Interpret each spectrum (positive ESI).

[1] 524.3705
[86.0957, 57] [C5H12N+]
[88.0393, 62] [C3H6NO2+]
[104.1077, 197] [C5H14NO+]
[125.0004, 51] [C2H6O4P+]
[165.1633, 43] [C12H21+]
[184.0728, 999] [C5H15NO4P+]
[185.0756, 51]
[341.2559, 47]
[341.3023, 79]
[524.3716, 102] [C26H55NO7P+ precursor]
Best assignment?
Level 3: LPC 18:0 | C26H54NO7P | [M+H]+. Observed at 289 s.

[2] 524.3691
[86.0961, 136] [C5H12N+]
[87.1019, 59]
[104.1077, 313] [C5H14NO+]
[124.9974, 95]
[163.0167, 74]
[184.0732, 999] [C5H15NO4P+]
[185.0741, 84]
[341.3072, 76]
[506.3447, 69]
[524.3633, 74]
Identity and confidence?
LPC 18:0, C26H54NO7P, [M+H]+; lysophosphatidylcholine by its class-specific fragments. Observed at 291 s.

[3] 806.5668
[146.9824, 238]
[184.0732, 999] [C5H15NO4P+]
[185.0760, 81]
[601.5180, 40] [C39H69O4+]
[621.4851, 55]
[623.4998, 101]
[624.5020, 66]
[745.4728, 47]
[747.4893, 69]
[806.5659, 130] [C46H81NO8P+ precursor]
Which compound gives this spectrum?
Ion C46H81NO8P+, likely [M+H]+ of C46H80NO8P; structure open. Estimated probability 0.93. Observed at 311 s.

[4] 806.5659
[146.9819, 590]
[184.0737, 999] [C5H15NO4P+]
[621.4830, 260] [C34H70O7P+]
[622.4862, 124]
[623.4982, 202] [C34H72O7P+]
[624.5015, 99]
[745.4769, 155]
[747.4910, 137]
[804.5511, 182]
[806.5620, 227] [C46H81NO8P+ precursor]
Which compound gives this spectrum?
Ion C46H81NO8P+, likely [M+H]+ of C46H80NO8P; structure open. Likely class: Glycerophospholipids. Estimated probability 0.91. Observed at 338 s.

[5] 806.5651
[146.9822, 432]
[184.0734, 999] [C5H15NO4P+]
[621.4844, 193]
[622.4878, 99]
[623.4987, 202] [C34H72O7P+]
[624.5025, 90]
[745.4771, 115]
[747.4916, 130] [C43H72O8P+ (C3H9N lost)]
[804.5497, 119]
[806.5625, 123] [C46H81NO8P+ precursor]
What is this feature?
Ion C46H81NO8P+, likely [M+H]+ of C46H80NO8P; structure open. Likely class: Glycerophospholipids. Estimated probability 0.92. Observed at 377 s.

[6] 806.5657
[146.9815, 260]
[184.0734, 999] [C5H15NO4P+]
[185.0761, 49]
[621.4849, 131]
[622.4904, 56]
[623.5006, 104]
[624.5023, 68]
[745.4792, 86]
[747.4915, 85] [C43H72O8P+ (C3H9N lost)]
[806.5689, 82] [C46H81NO8P+ precursor]
Best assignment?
Ion C46H81NO8P+, likely [M+H]+ of C46H80NO8P; structure open. Likely class: Glycerophospholipids. Estimated probability 0.93. Observed at 378 s.

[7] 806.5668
[146.9816, 193]
[184.0737, 999] [C5H15NO4P+]
[185.0767, 41]
[621.4883, 58]
[623.4988, 133] [C34H72O7P+]
[624.5020, 42]
[747.4894, 69]
[748.4913, 41] [C42H71NO8P+ (C4H10 lost)]
[804.5543, 49]
[806.5681, 70] [C46H81NO8P+ precursor]
Which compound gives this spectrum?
Ion C46H81NO8P+, likely [M+H]+ of C46H80NO8P; structure open. Likely class: Glycerophospholipids. Estimated probability 0.93. Observed at 383 s.

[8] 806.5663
[146.9819, 215]
[184.0738, 999] [C5H15NO4P+]
[621.4833, 50] [C34H70O7P+]
[623.4994, 136]
[624.5018, 43]
[745.4718, 43]
[747.4927, 68] [C43H72O8P+ (C3H9N lost)]
[806.5677, 80] [C46H81NO8P+ precursor]
What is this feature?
Ion C46H81NO8P+, likely [M+H]+ of C46H80NO8P; structure open. Likely class: Glycerophospholipids. Estimated probability 0.92. Observed at 388 s.

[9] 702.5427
[86.0976, 57]
[97.0648, 54] [C6H9O+]
[109.1028, 55]
[124.9997, 101] [C2H6O4P+]
[184.0724, 999] [C5H15NO4P+]
[339.2833, 195]
[367.3210, 58] [C23H43O3+]
[375.2097, 63]
[537.2297, 52]
[700.4981, 85]
What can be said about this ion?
Composition C39H77NO7P+; not identified further. Likely class: Glycerophospholipids. Estimated probability 1.00. Observed at 419 s.

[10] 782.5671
[146.9822, 687] [C2H5NaO4P+]
[164.9917, 78] [C2H7NaO5P+]
[184.0738, 999]
[577.5185, 172] [C37H69O4+]
[578.5216, 61]
[599.5004, 261]
[600.5029, 87]
[723.4916, 236] [C39H73NaO8P+ (C3H9N lost)]
[724.4960, 94]
[782.5659, 269] [C42H82NNaO8P+ precursor]
Which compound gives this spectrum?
Composition C42H82NNaO8P+; not identified further. Likely class: Glycerophospholipids. Estimated probability 1.00. Observed at 476 s.

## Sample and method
Source: Mus musculus
MS platform: impact
Study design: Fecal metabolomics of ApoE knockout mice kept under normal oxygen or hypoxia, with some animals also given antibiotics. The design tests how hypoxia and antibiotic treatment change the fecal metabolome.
Material: feces
Genotype: ApoE knockout
Data set: ApoE-Knockout Mice Hypoxia Antibiotics
Tags: Fecal, Mouse, Hypoxia
Repository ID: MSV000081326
